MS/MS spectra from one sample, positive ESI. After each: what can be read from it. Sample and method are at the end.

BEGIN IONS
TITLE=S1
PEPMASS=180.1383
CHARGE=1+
56.9652 2
79.0545 2 C6H7+
97.0150 2
112.8557 2
121.0649 2 C8H9O+ (C3H9N lost)
135.0797 3 C9H11O+ (C2H7N lost)
136.1122 18 C9H14N+ (C2H4O lost)
180.1383 100 C11H18NO+ (precursor)
END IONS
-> The ion is C11H18NO+. (p = 0.99). It comes off at 1.0 min.

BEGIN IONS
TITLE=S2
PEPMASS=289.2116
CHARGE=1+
69.0163 2
84.0808 100 C5H10N+
100.1119 20 C6H14N+
118.0501 5 C4H8NO3+
126.0550 3
130.0863 64 C6H12NO2+
160.1337 6 C8H18NO2+
212.1644 4 C12H22NO2+ (C2H7NO2 lost)
229.1914 44 C12H25N2O2+ (C2H4O2 lost)
243.0763 3
289.2114 51 C14H29N2O4+ (precursor)
END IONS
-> C14H29N2O4+; most likely C14H28N2O4 as [M+H]+. No structure assigned. Class: Carboxylic acids and derivatives. (p = 0.96). It comes off at 1.1 min.

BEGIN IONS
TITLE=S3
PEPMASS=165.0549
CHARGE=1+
79.0542 5 C6H7+ (C3H2O3 lost)
91.0543 6 C7H7+ (C2H2O3 lost)
93.0704 5 C7H9+ (C2O3 lost)
102.9704 4
105.0701 5
109.0646 8 C7H9O+ (C2O2 lost)
119.0490 5 C8H7O+ (CH2O2 lost)
119.0853 16
123.0439 42 C7H7O2+ (C2H2O lost)
136.0756 11
137.0597 100 C8H9O2+ (CO lost)
137.0967 7
141.9789 9
142.9669 54
146.0594 4
147.0441 8 C9H7O2+ (H2O lost)
147.0808 5
165.0549 59 C9H9O3+ (precursor)
END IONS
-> The ion is C9H9O3+. (p = 0.97). It comes off at 1.2 min.

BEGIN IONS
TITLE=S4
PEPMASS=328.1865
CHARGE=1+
59.9847 4
70.0656 6 C4H8N+
78.8791 4
84.0812 5 C5H10N+
104.9511 4
110.0714 53 C5H8N3+
156.0773 17 C6H10N3O2+
264.1710 5 C14H22N3O2+ (CH2O2 + H2O lost)
282.1809 49 C14H24N3O3+ (CH2O2 lost)
328.1848 100 C15H26N3O5+ (precursor)
END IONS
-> Ion formula probably C15H26N3O5+. (p = 0.66). It comes off at 1.2 min.
Structure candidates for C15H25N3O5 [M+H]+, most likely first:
  O=C(CCCCCCC(O)CO)NC(Cc1cnc[nH]1)C(=O)O (in silico) (13%)
  O=C(CC(O)CCCCCCO)NC(Cc1cnc[nH]1)C(=O)O (in silico) (3%)
  something else (84%)

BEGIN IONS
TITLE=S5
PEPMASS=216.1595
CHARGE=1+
55.0548 8 C4H7+
65.9629 5
84.0809 6 C5H10N+
86.0967 8 C5H12N+
100.0757 55 C5H10NO+
101.0597 24 C5H9O2+
116.1067 41 C6H14NO+
157.0256 24
170.0273 9
170.0631 8
180.2050 6
198.1489 100 C11H20NO2+ (H2O lost)
216.1594 74 C11H22NO3+ (precursor)
END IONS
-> C11H22NO3+; most likely C11H21NO3 as [M+H]+. No structure assigned. (p = 0.97). It comes off at 1.2 min.

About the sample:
Sample origin: Mus musculus
MS platform: Q Exactive
Study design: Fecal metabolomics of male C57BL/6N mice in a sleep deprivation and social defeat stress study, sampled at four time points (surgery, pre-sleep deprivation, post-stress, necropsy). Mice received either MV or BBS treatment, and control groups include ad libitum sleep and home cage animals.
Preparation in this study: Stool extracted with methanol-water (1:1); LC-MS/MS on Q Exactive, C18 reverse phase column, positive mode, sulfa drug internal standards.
This injection: sleep: sleep deprivation; strain: C57BL/6N; time: surgery; material: stool; extract: methanol-water (1:1); treatment: MV; method: C18 reverse phase, positive mode, Q Exactive; latitude and longitude as deposited: 42.06 N, 87.67 W
Data set: ONR Primary - Stool
Keywords: sleep, GNPS, ONR, Stool, Metabolomics
